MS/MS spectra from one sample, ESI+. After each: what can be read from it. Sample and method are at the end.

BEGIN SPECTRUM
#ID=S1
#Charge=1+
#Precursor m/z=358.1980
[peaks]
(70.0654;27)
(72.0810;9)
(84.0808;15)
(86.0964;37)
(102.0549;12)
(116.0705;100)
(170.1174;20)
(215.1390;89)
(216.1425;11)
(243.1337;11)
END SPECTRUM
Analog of Leucylproline (CC(C)CC(N)C(=O)N1CCCC1C(=O)O); mass difference +129.0426, +C5H7NO3. Likely C16H27N3O6, observed as [M+H]+. The formula is firmer than the structure. Retention 2.1 min.
Peak formulas, by exact mass: 215.1390: C10H19N2O3+ (C6H9NO3 lost) | 116.0705: C5H10NO2+ | 86.0964: C5H12N+ | 84.0808: C5H10N+ | 72.0810: C4H10N+ | 70.0654: C4H8N+

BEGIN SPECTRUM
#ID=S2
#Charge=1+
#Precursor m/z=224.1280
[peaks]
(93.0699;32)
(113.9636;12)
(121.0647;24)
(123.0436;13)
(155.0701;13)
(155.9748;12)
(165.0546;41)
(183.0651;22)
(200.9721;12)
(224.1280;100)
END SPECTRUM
The ion is C12H18NO3+. Retention 2.2 min.
Peak formulas, by exact mass: 224.1280: precursor | 165.0546: C9H9O3+ (C3H9N lost) | 155.0701: C8H11O3+ (C4H7N lost) | 123.0436: C7H7O2+ (C5H11NO lost) | 121.0647: C8H9O+ (C4H9NO2 lost) | 93.0699: C7H9+ (C5H9NO3 lost)

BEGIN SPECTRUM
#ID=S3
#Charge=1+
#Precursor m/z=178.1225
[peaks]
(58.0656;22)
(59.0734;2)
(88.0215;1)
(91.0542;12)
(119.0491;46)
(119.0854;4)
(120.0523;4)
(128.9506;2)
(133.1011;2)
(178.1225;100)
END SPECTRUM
The ion is C11H16NO+. Retention 2.3 min.
Structure candidates for C11H16NO [M]+, most likely first: (3-formylphenyl)methyl-trimethylazanium, C[N+](C)(C)Cc1cccc(C=O)c1: 0.08 | (2-formylphenyl)methyl-trimethylazanium, C[N+](C)(C)Cc1ccccc1C=O: 0.05 | none of these: 0.87
Peak formulas, by exact mass: 178.1225: precursor | 119.0854: C9H11+ (C2H5NO lost) | 119.0491: C8H7O+ (C3H9N lost) | 91.0542: C7H7+ (C4H9NO lost) | 58.0656: C3H8N+ (C8H8O lost)

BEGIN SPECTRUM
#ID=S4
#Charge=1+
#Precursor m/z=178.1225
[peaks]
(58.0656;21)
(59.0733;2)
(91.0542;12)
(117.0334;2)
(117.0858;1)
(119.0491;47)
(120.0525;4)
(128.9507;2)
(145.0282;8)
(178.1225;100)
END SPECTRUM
The ion is C11H16NO+. Retention 2.5 min.
Structure candidates for C11H16NO [M]+, most likely first: (3-formylphenyl)methyl-trimethylazanium, C[N+](C)(C)Cc1cccc(C=O)c1: 0.34 | (2-formylphenyl)methyl-trimethylazanium, C[N+](C)(C)Cc1ccccc1C=O: 0.27 | trimethyl(phenacyl)azanium, C[N+](C)(C)CC(=O)c1ccccc1: 0.16 | (4-formylphenyl)methyl-trimethylazanium, C[N+](C)(C)Cc1ccc(C=O)cc1: 0.04 | none of these: 0.19
Peak formulas, by exact mass: 178.1225: precursor | 119.0491: C8H7O+ (C3H9N lost) | 91.0542: C7H7+ (C4H9NO lost) | 58.0656: C3H8N+ (C8H8O lost)

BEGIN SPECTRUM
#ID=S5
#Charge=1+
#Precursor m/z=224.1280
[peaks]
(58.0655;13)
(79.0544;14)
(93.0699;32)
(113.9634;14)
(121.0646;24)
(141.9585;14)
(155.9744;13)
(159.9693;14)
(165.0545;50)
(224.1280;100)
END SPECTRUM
The ion is C12H18NO3+. Retention 2.5 min.
Peak formulas, by exact mass: 224.1280: precursor | 165.0545: C9H9O3+ (C3H9N lost) | 121.0646: C8H9O+ (C4H9NO2 lost) | 93.0699: C7H9+ (C5H9NO3 lost) | 79.0544: C6H7+ (C6H11NO3 lost) | 58.0655: C3H8N+ (C9H10O3 lost)

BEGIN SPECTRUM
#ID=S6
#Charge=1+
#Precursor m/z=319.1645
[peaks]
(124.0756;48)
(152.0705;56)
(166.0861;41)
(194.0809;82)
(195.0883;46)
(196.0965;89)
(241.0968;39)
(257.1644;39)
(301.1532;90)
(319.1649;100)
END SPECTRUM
The ion is C17H23N2O4+. Retention 2.6 min.
Peak formulas, by exact mass: 319.1649: precursor | 301.1532: C17H21N2O3+ (H2O lost) | 257.1644: C16H21N2O+ (CH2O3 lost) | 241.0968: C14H13N2O2+ (C3H10O2 lost) | 196.0965: C10H14NO3+ (C7H9NO lost) | 195.0883: C10H13NO3+• | 194.0809: C10H12NO3+ (C7H11NO lost) | 166.0861: C9H12NO2+ (C8H11NO2 lost) | 152.0705: C8H10NO2+ (C9H13NO2 lost) | 124.0756: C7H10NO+ (C10H13NO3 lost)

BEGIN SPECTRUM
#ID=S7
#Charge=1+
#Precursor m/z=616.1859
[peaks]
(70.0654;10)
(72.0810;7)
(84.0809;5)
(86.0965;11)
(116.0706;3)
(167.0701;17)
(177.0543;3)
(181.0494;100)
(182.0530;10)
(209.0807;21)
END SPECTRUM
C26H34NO16+; most likely C26H30O16 as [M+NH4]+. No structure assigned. Retention 2.6 min.
Peak formulas, by exact mass: 209.0807: C11H13O4+ | 181.0494: C9H9O4+ | 167.0701: C9H11O3+

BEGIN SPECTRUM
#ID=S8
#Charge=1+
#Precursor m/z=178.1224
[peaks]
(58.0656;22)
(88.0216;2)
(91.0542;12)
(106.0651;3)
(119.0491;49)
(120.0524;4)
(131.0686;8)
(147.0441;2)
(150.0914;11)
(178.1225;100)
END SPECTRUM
The ion is C11H16NO+. Possibly formed in the source. Retention 2.7 min.
Peak formulas, by exact mass: 178.1225: precursor | 150.0914: C9H12NO+ (C2H4 lost) | 119.0491: C8H7O+ (C3H9N lost) | 106.0651: C7H8N+ (C4H8O lost) | 91.0542: C7H7+ (C4H9NO lost) | 58.0656: C3H8N+ (C8H8O lost)

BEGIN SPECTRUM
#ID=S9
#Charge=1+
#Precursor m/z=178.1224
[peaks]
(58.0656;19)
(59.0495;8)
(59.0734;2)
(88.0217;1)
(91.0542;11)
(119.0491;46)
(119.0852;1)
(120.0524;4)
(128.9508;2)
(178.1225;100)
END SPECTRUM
The ion is C11H16NO+. Likely class: Benzene and substituted derivatives. Retention 2.8 min.
Structure candidates for C11H16NO [M]+, most likely first: (3-formylphenyl)methyl-trimethylazanium, C[N+](C)(C)Cc1cccc(C=O)c1: 0.34 | (2-formylphenyl)methyl-trimethylazanium, C[N+](C)(C)Cc1ccccc1C=O: 0.27 | trimethyl(phenacyl)azanium, C[N+](C)(C)CC(=O)c1ccccc1: 0.16 | (4-formylphenyl)methyl-trimethylazanium, C[N+](C)(C)Cc1ccc(C=O)cc1: 0.04 | none of these: 0.19
Peak formulas, by exact mass: 178.1225: precursor | 119.0491: C8H7O+ (C3H9N lost) | 91.0542: C7H7+ (C4H9NO lost) | 59.0495: C3H7O+ (C8H9N lost) | 58.0656: C3H8N+ (C8H8O lost)

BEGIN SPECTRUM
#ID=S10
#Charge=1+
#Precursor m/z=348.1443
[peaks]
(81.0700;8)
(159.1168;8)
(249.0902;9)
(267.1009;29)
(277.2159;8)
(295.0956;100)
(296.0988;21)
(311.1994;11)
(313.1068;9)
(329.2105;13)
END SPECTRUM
C18H22NO6+; most likely C18H18O6 as [M+NH4]+. No structure assigned. Retention 2.9 min.
Structure candidates for C18H18O6 [M+NH4]+, most likely first: O=C(O)CCc1ccc(O)c(-c2cc(CCC(=O)O)ccc2O)c1: 0.20 | 2,2-bis(3-hydroxyphenyl)hexanedioic acid, O=C(O)CCCC(C(=O)O)(c1cccc(O)c1)c1cccc(O)c1: 0.05 | none of these: 0.75
Peak formulas, by exact mass: 313.1068: C18H17O5+ (H2O + NH3 lost) | 295.0956: C18H15O4+ (2 H2O + NH3 lost) | 267.1009: C17H15O3+ (CH7NO3 lost) | 249.0902: C17H13O2+ (CH9NO4 lost) | 159.1168: C12H15+ (C6H7NO6 lost) | 81.0700: C6H9+

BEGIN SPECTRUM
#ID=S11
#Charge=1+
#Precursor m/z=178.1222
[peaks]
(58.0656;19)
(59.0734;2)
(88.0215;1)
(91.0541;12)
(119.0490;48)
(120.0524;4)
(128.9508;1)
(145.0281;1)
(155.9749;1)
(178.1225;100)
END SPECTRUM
The ion is C11H16NO+. Likely class: Benzene and substituted derivatives. Retention 3.0 min.
Structure candidates for C11H16NO [M]+, most likely first: (3-formylphenyl)methyl-trimethylazanium, C[N+](C)(C)Cc1cccc(C=O)c1: 0.34 | (2-formylphenyl)methyl-trimethylazanium, C[N+](C)(C)Cc1ccccc1C=O: 0.27 | trimethyl(phenacyl)azanium, C[N+](C)(C)CC(=O)c1ccccc1: 0.16 | (4-formylphenyl)methyl-trimethylazanium, C[N+](C)(C)Cc1ccc(C=O)cc1: 0.04 | none of these: 0.19
Peak formulas, by exact mass: 178.1225: precursor | 119.0490: C8H7O+ (C3H9N lost) | 91.0541: C7H7+ (C4H9NO lost) | 58.0656: C3H8N+ (C8H8O lost)

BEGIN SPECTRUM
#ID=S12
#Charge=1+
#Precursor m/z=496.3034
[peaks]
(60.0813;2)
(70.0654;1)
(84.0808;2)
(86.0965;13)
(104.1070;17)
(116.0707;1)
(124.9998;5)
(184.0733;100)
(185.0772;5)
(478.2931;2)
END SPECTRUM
[M+H]+ of PC 15:0, C23H46NO8P. Retention 3.1 min.
Peak formulas, by exact mass: 184.0733: C5H15NO4P+ | 124.9998: C2H6O4P+ | 104.1070: C5H14NO+ | 86.0965: C5H12N+

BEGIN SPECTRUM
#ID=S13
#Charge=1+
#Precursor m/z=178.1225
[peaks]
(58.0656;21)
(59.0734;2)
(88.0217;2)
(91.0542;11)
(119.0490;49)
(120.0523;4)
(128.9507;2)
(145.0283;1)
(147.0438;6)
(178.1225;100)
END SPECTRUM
The ion is C11H16NO+. Likely class: Benzene and substituted derivatives. Retention 3.2 min.
Structure candidates for C11H16NO [M]+, most likely first: (3-formylphenyl)methyl-trimethylazanium, C[N+](C)(C)Cc1cccc(C=O)c1: 0.34 | (2-formylphenyl)methyl-trimethylazanium, C[N+](C)(C)Cc1ccccc1C=O: 0.27 | trimethyl(phenacyl)azanium, C[N+](C)(C)CC(=O)c1ccccc1: 0.16 | (4-formylphenyl)methyl-trimethylazanium, C[N+](C)(C)Cc1ccc(C=O)cc1: 0.04 | none of these: 0.19
Peak formulas, by exact mass: 178.1225: precursor | 119.0490: C8H7O+ (C3H9N lost) | 91.0542: C7H7+ (C4H9NO lost) | 58.0656: C3H8N+ (C8H8O lost)

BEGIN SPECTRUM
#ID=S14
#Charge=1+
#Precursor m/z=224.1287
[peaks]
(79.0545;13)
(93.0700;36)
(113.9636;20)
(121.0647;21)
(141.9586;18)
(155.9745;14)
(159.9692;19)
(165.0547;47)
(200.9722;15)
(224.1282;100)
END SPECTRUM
The ion is C12H18NO3+. Retention 3.4 min.
Peak formulas, by exact mass: 224.1282: precursor | 165.0547: C9H9O3+ (C3H9N lost) | 121.0647: C8H9O+ (C4H9NO2 lost) | 93.0700: C7H9+ (C5H9NO3 lost) | 79.0545: C6H7+ (C6H11NO3 lost)

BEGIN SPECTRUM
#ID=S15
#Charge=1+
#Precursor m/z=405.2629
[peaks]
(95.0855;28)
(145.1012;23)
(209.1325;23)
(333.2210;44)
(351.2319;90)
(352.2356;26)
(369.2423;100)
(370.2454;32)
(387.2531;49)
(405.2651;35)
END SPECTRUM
The ion is C24H37O5+. Likely class: Steroids and steroid derivatives. Retention 3.4 min.
Peak formulas, by exact mass: 405.2651: precursor | 387.2531: C24H35O4+ (H2O lost) | 369.2423: C24H33O3+ (2 H2O lost) | 351.2319: C24H31O2+ (3 H2O lost) | 333.2210: C24H29O+ (H8O4 lost) | 209.1325: C16H17+ (C8H20O5 lost) | 145.1012: C11H13+ | 95.0855: C7H11+

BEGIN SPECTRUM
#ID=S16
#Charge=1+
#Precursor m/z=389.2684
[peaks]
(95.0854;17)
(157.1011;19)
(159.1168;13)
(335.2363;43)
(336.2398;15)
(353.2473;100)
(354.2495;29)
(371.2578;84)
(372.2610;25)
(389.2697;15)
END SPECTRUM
The ion is C24H37O4+. Likely class: Steroids and steroid derivatives. Retention 3.4 min.
Peak formulas, by exact mass: 389.2697: precursor | 371.2578: C24H35O3+ (H2O lost) | 353.2473: C24H33O2+ (2 H2O lost) | 335.2363: C24H31O+ (3 H2O lost) | 159.1168: C12H15+ | 157.1011: C12H13+ | 95.0854: C7H11+

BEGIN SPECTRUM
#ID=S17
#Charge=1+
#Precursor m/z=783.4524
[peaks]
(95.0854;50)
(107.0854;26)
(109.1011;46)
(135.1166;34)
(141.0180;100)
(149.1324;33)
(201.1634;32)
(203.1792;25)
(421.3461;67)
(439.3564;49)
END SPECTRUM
C41H67O14+; most likely C41H66O14 as [M+H]+. No structure assigned. Likely class: Prenol lipids. Retention 3.4 min.
Peak formulas, by exact mass: 439.3564: C30H47O2+ | 421.3461: C30H45O+ | 203.1792: C15H23+ | 201.1634: C15H21+ | 149.1324: C11H17+ | 141.0180: C6H5O4+ | 135.1166: C10H15+ | 109.1011: C8H13+ | 107.0854: C8H11+ | 95.0854: C7H11+

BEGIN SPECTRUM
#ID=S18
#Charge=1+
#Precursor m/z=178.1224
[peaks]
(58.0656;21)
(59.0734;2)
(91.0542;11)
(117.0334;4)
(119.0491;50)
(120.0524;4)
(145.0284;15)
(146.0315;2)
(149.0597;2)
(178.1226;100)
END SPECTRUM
The ion is C11H16NO+. Retention 3.5 min.
Structure candidates for C11H16NO [M]+, most likely first: (3-formylphenyl)methyl-trimethylazanium, C[N+](C)(C)Cc1cccc(C=O)c1: 0.34 | (2-formylphenyl)methyl-trimethylazanium, C[N+](C)(C)Cc1ccccc1C=O: 0.27 | trimethyl(phenacyl)azanium, C[N+](C)(C)CC(=O)c1ccccc1: 0.16 | (4-formylphenyl)methyl-trimethylazanium, C[N+](C)(C)Cc1ccc(C=O)cc1: 0.04 | none of these: 0.19
Peak formulas, by exact mass: 178.1226: precursor | 119.0491: C8H7O+ (C3H9N lost) | 91.0542: C7H7+ (C4H9NO lost) | 58.0656: C3H8N+ (C8H8O lost)

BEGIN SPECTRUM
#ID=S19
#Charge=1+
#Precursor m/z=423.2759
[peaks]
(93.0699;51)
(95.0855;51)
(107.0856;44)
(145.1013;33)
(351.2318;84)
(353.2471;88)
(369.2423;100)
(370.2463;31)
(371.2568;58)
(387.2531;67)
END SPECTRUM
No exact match. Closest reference: 3a,7k-chenodeoxy-cholic-acid, CC(CCC(=O)O)C1CCC2C3C(=O)CC4CC(O)CCC4(C)C3CCC12C ([M+H]+ 391.2843), shifted by +31.9898 (+O2). So [M+H]+ of C24H38O6. The formula is firmer than the structure. Retention 3.5 min.
Peak formulas, by exact mass: 387.2531: C24H35O4+ (2 H2O lost) | 369.2423: C24H33O3+ (3 H2O lost) | 351.2318: C24H31O2+ (H8O4 lost) | 145.1013: C11H13+ | 107.0856: C8H11+ | 95.0855: C7H11+ | 93.0699: C7H9+

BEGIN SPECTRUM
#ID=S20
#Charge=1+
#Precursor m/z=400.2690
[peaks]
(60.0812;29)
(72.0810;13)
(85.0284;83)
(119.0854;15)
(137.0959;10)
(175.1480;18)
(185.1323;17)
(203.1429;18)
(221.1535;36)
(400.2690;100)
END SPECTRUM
[M+H]+ of CAR 14:2;O2, C21H37NO6 (rule-based lipid annotation). Retention 3.6 min.
Peak formulas, by exact mass: 400.2690: precursor | 221.1535: C14H21O2+ (C7H17NO4 lost) | 203.1429: C14H19O+ (C7H19NO5 lost) | 185.1323: C14H17+ | 175.1480: C13H19+ | 137.0959: C9H13O+ | 119.0854: C9H11+ | 85.0284: C4H5O2+ | 72.0810: C4H10N+ | 60.0812: C3H10N+

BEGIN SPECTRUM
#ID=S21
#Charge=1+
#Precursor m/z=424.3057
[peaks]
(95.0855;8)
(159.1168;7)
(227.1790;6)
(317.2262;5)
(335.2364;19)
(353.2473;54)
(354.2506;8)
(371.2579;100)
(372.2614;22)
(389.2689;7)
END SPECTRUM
Tentative: 3-Dehydrocholic acid (C24H38O5, [M+NH4]+), CC(CCC(=O)O)C1CCC2C3C(O)CC4CC(=O)CCC4(C)C3CC(O)C12C, or a close isomer. Class: Steroids and steroid derivatives. Retention 3.6 min.
Peak formulas, by exact mass: 371.2579: C24H35O3+ (2 H2O + NH3 lost) | 353.2473: C24H33O2+ (H9NO3 lost) | 335.2364: C24H31O+ (H11NO4 lost) | 159.1168: C12H15+ | 95.0855: C7H11+

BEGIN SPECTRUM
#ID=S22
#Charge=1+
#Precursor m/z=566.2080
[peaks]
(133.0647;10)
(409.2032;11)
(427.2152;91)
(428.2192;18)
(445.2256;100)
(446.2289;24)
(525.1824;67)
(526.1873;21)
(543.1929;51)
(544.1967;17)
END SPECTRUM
Unknown. Retention 3.6 min.

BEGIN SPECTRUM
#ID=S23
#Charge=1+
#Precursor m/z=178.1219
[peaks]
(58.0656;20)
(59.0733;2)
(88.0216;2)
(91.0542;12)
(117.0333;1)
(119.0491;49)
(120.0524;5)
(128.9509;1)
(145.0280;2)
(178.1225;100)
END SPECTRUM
The ion is C11H16NO+. Likely class: Benzene and substituted derivatives. Retention 3.7 min.
Structure candidates for C11H16NO [M]+, most likely first: (3-formylphenyl)methyl-trimethylazanium, C[N+](C)(C)Cc1cccc(C=O)c1: 0.34 | (2-formylphenyl)methyl-trimethylazanium, C[N+](C)(C)Cc1ccccc1C=O: 0.27 | trimethyl(phenacyl)azanium, C[N+](C)(C)CC(=O)c1ccccc1: 0.16 | (4-formylphenyl)methyl-trimethylazanium, C[N+](C)(C)Cc1ccc(C=O)cc1: 0.04 | none of these: 0.19
Peak formulas, by exact mass: 178.1225: precursor | 119.0491: C8H7O+ (C3H9N lost) | 91.0542: C7H7+ (C4H9NO lost) | 58.0656: C3H8N+ (C8H8O lost)

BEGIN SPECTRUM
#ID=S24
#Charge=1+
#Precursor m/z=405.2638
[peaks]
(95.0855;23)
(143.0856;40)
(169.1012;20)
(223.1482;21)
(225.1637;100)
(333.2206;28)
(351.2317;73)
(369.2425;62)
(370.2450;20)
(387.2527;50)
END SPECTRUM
C24H37O5+; most likely C24H36O5 as [M+H]+. No structure assigned. Likely class: Steroids and steroid derivatives. Retention 3.7 min.
Peak formulas, by exact mass: 387.2527: C24H35O4+ (H2O lost) | 369.2425: C24H33O3+ (2 H2O lost) | 351.2317: C24H31O2+ (3 H2O lost) | 333.2206: C24H29O+ (H8O4 lost) | 225.1637: C17H21+ (C7H16O5 lost) | 169.1012: C13H13+ | 143.0856: C11H11+ | 95.0855: C7H11+

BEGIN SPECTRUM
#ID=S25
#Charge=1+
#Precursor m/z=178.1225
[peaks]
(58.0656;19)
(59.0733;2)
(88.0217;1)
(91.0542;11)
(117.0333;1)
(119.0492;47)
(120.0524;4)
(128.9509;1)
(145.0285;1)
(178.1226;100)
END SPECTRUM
The ion is C11H16NO+. Likely class: Benzene and substituted derivatives. Retention 3.8 min.
Structure candidates for C11H16NO [M]+, most likely first: (3-formylphenyl)methyl-trimethylazanium, C[N+](C)(C)Cc1cccc(C=O)c1: 0.34 | (2-formylphenyl)methyl-trimethylazanium, C[N+](C)(C)Cc1ccccc1C=O: 0.27 | trimethyl(phenacyl)azanium, C[N+](C)(C)CC(=O)c1ccccc1: 0.16 | (4-formylphenyl)methyl-trimethylazanium, C[N+](C)(C)Cc1ccc(C=O)cc1: 0.04 | none of these: 0.19
Peak formulas, by exact mass: 178.1226: precursor | 119.0492: C8H7O+ (C3H9N lost) | 91.0542: C7H7+ (C4H9NO lost) | 58.0656: C3H8N+ (C8H8O lost)

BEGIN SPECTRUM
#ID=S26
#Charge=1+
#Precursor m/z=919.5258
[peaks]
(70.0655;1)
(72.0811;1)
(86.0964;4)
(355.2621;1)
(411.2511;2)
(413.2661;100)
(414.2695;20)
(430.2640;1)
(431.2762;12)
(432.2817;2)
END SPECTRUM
Unassigned. Retention 3.9 min.

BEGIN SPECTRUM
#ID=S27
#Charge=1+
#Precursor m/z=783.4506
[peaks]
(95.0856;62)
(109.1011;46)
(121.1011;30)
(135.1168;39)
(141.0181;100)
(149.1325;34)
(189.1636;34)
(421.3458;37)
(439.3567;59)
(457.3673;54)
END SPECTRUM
C41H67O14+; most likely C41H66O14 as [M+H]+. No structure assigned. Likely class: Prenol lipids. Retention 3.9 min.
Peak formulas, by exact mass: 457.3673: C30H49O3+ | 439.3567: C30H47O2+ | 421.3458: C30H45O+ | 189.1636: C14H21+ | 149.1325: C11H17+ | 141.0181: C6H5O4+ | 135.1168: C10H15+ | 121.1011: C9H13+ | 109.1011: C8H13+ | 95.0856: C7H11+

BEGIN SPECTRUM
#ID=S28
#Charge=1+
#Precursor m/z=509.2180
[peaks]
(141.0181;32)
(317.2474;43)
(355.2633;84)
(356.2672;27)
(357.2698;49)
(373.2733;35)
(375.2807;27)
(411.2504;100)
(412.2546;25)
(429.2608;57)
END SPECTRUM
C24H38NaO8S+; most likely C24H38O8S as [M+Na]+. No structure assigned. Likely class: Steroids and steroid derivatives. Retention 3.9 min.
Peak formulas, by exact mass: 429.2608: C24H38NaO5+ (SO3 lost) | 411.2504: C24H36NaO4+ (H2O4S lost) | 373.2733: C22H38NaO3+ (C2O5S lost) | 317.2474: C21H33O2+ (C3H5NaO6S lost) | 141.0181: C6H5O4+

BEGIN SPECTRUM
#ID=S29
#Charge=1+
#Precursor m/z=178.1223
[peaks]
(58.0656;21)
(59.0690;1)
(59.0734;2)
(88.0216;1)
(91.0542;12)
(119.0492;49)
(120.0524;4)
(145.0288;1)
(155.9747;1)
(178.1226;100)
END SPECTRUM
The ion is C11H16NO+. Likely class: Benzene and substituted derivatives. Retention 4.0 min.
Structure candidates for C11H16NO [M]+, most likely first: (3-formylphenyl)methyl-trimethylazanium, C[N+](C)(C)Cc1cccc(C=O)c1: 0.34 | (2-formylphenyl)methyl-trimethylazanium, C[N+](C)(C)Cc1ccccc1C=O: 0.27 | trimethyl(phenacyl)azanium, C[N+](C)(C)CC(=O)c1ccccc1: 0.16 | (4-formylphenyl)methyl-trimethylazanium, C[N+](C)(C)Cc1ccc(C=O)cc1: 0.04 | none of these: 0.19
Peak formulas, by exact mass: 178.1226: precursor | 119.0492: C8H7O+ (C3H9N lost) | 91.0542: C7H7+ (C4H9NO lost) | 58.0656: C3H8N+ (C8H8O lost)

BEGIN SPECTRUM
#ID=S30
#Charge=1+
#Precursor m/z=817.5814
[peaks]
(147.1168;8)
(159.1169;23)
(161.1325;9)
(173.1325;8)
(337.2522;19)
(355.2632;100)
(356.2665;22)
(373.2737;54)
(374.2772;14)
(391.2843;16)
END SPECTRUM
The ion is C48H81O10+. Likely class: Steroids and steroid derivatives. Retention 4.1 min.
Structure candidates for C24H40O5 [2M+H]+, most likely first: Muricholic acid, CC(CCC(=O)O)C1CCC2C3C(O)C(O)C4CC(O)CCC4(C)C3CCC12C: 0.30 | none of these: 0.70
Peak formulas, by exact mass: 391.2843: C24H39O4+ | 373.2737: C24H37O3+ | 355.2632: C24H35O2+ | 337.2522: C24H33O+ | 173.1325: C13H17+ | 161.1325: C12H17+ | 159.1169: C12H15+ | 147.1168: C11H15+

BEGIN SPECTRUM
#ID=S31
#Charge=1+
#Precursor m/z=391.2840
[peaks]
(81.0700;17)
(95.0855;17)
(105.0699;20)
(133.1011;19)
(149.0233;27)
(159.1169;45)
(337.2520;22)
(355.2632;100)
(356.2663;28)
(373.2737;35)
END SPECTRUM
The ion is C24H39O4+. Likely class: Steroids and steroid derivatives. Retention 4.1 min.
Peak formulas, by exact mass: 373.2737: C24H37O3+ (H2O lost) | 355.2632: C24H35O2+ (2 H2O lost) | 337.2520: C24H33O+ (3 H2O lost) | 159.1169: C12H15+ | 149.0233: C8H5O3+ | 133.1011: C10H13+ | 105.0699: C8H9+ | 95.0855: C7H11+ | 81.0700: C6H9+

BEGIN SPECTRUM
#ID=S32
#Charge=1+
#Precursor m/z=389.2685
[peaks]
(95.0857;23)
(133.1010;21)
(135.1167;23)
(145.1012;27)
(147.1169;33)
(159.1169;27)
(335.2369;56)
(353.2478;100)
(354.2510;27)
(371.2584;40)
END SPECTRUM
The ion is C24H37O4+. Likely class: Steroids and steroid derivatives. Retention 4.2 min.
Peak formulas, by exact mass: 371.2584: C24H35O3+ (H2O lost) | 353.2478: C24H33O2+ (2 H2O lost) | 335.2369: C24H31O+ (3 H2O lost) | 159.1169: C12H15+ | 147.1169: C11H15+ | 145.1012: C11H13+ | 135.1167: C10H15+ | 133.1010: C10H13+ | 95.0857: C7H11+

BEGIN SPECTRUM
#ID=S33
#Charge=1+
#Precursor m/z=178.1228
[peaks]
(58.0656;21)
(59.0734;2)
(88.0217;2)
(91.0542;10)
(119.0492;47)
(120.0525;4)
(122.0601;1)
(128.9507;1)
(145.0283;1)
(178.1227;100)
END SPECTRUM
The ion is C11H16NO+. Likely class: Benzene and substituted derivatives. Retention 4.2 min.
Structure candidates for C11H16NO [M]+, most likely first: (3-formylphenyl)methyl-trimethylazanium, C[N+](C)(C)Cc1cccc(C=O)c1: 0.34 | (2-formylphenyl)methyl-trimethylazanium, C[N+](C)(C)Cc1ccccc1C=O: 0.27 | trimethyl(phenacyl)azanium, C[N+](C)(C)CC(=O)c1ccccc1: 0.16 | (4-formylphenyl)methyl-trimethylazanium, C[N+](C)(C)Cc1ccc(C=O)cc1: 0.04 | none of these: 0.19
Peak formulas, by exact mass: 178.1227: precursor | 119.0492: C8H7O+ (C3H9N lost) | 91.0542: C7H7+ (C4H9NO lost) | 58.0656: C3H8N+ (C8H8O lost)

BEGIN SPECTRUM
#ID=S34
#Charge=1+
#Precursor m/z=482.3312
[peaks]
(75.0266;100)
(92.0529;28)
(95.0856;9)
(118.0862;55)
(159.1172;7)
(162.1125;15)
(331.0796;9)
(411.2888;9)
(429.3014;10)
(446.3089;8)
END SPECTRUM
Tentative composition C27H48NO4S+. Retention 4.2 min.
Structure candidates for C27H47NO4S [M+H]+, most likely first: CSCCNC(=O)CCC(C)C1CCC2C3C(O)C(O)C4CC(O)CCC4(C)C3CCC12C: 0.26 | CSCCNC1CCC2(C)C(C1)CC(O)C1C2CC(O)C2(C)C(C(C)CCC(=O)O)CCC12: 0.19 | CSCCNC(=O)CCC(C)C1CCC2C3C(O)CC4CC(O)CCC4(C)C3CC(O)C12C: 0.04 | none of these: 0.51
Peak formulas, by exact mass: 446.3089: C27H44NO2S+ (2 H2O lost) | 429.3014: C24H45O4S+ (C3H3N lost) | 162.1125: C7H16NO3+ | 159.1172: C12H15+ | 118.0862: C5H12NO2+ | 95.0856: C7H11+ | 92.0529: C3H10NS+ | 75.0266: C3H7S+

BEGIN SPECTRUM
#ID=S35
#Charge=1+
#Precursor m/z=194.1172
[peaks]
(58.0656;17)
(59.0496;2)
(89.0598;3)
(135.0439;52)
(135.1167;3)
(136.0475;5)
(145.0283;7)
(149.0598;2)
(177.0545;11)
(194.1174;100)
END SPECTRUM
The ion is C11H16NO2+. Retention 4.3 min.
Structure candidates for C11H16NO2 [M]+, most likely first: (4-carboxyphenyl)methyl-trimethylazanium, C[N+](C)(C)Cc1ccc(C(=O)O)cc1: 0.15 | none of these: 0.85
Peak formulas, by exact mass: 194.1174: precursor | 135.1167: C10H15+ (CHNO2 lost) | 135.0439: C8H7O2+ (C3H9N lost) | 59.0496: C3H7O+ (C8H9NO lost) | 58.0656: C3H8N+ (C8H8O2 lost)

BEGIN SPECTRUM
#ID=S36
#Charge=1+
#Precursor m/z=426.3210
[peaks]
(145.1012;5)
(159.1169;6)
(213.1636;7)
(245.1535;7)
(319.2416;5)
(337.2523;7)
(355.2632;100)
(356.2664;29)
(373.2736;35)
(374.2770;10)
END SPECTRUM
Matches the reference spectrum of cholic acid. Formula C24H40O5, ion [M+NH4]+, structure CC(CCC(=O)O)C1CCC2C3C(O)CC4CC(O)CCC4(C)C3CC(O)C12C. Compound class: Lipids and lipid-like molecules / Steroids and steroid derivatives. Retention 4.3 min.
Peak formulas, by exact mass: 373.2736: C24H37O3+ (2 H2O + NH3 lost) | 355.2632: C24H35O2+ (H9NO3 lost) | 337.2523: C24H33O+ (H11NO4 lost) | 213.1636: C16H21+ | 159.1169: C12H15+ | 145.1012: C11H13+

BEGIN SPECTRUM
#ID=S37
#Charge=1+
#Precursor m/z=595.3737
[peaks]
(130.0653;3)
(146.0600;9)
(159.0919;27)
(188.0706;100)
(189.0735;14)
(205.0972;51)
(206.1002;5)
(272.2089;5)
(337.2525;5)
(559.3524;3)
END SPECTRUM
C35H51N2O6+; most likely C35H50N2O6 as [M+H]+. No structure assigned. Likely class: Steroids and steroid derivatives. Retention 4.3 min.
Peak formulas, by exact mass: 337.2525: C24H33O+ | 205.0972: C11H13N2O2+ | 188.0706: C11H10NO2+ | 159.0919: C10H11N2+ | 146.0600: C9H8NO+

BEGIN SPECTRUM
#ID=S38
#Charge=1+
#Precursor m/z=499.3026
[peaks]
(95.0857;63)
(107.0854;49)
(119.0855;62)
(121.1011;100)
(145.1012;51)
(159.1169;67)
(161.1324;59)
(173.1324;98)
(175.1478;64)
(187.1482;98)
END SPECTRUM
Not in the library, but it fragments like ilexgeninA (CC1CCC2(C(=O)O)CCC3(C)C(=CCC4C5(C)CCC(O)C(C)(C(=O)O)C5CCC43C)C2C1(C)O) offset by -4.0313 = -H4. So [M+H]+ of C30H42O6. The link is tentative. Retention 4.3 min.
Peak formulas, by exact mass: 187.1482: C14H19+ | 175.1478: C13H19+ | 173.1324: C13H17+ | 161.1324: C12H17+ | 159.1169: C12H15+ | 145.1012: C11H13+ | 121.1011: C9H13+ | 119.0855: C9H11+ | 107.0854: C8H11+ | 95.0857: C7H11+

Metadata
Species: Mus musculus
Mass spectrometer: Q Exactive
Preparation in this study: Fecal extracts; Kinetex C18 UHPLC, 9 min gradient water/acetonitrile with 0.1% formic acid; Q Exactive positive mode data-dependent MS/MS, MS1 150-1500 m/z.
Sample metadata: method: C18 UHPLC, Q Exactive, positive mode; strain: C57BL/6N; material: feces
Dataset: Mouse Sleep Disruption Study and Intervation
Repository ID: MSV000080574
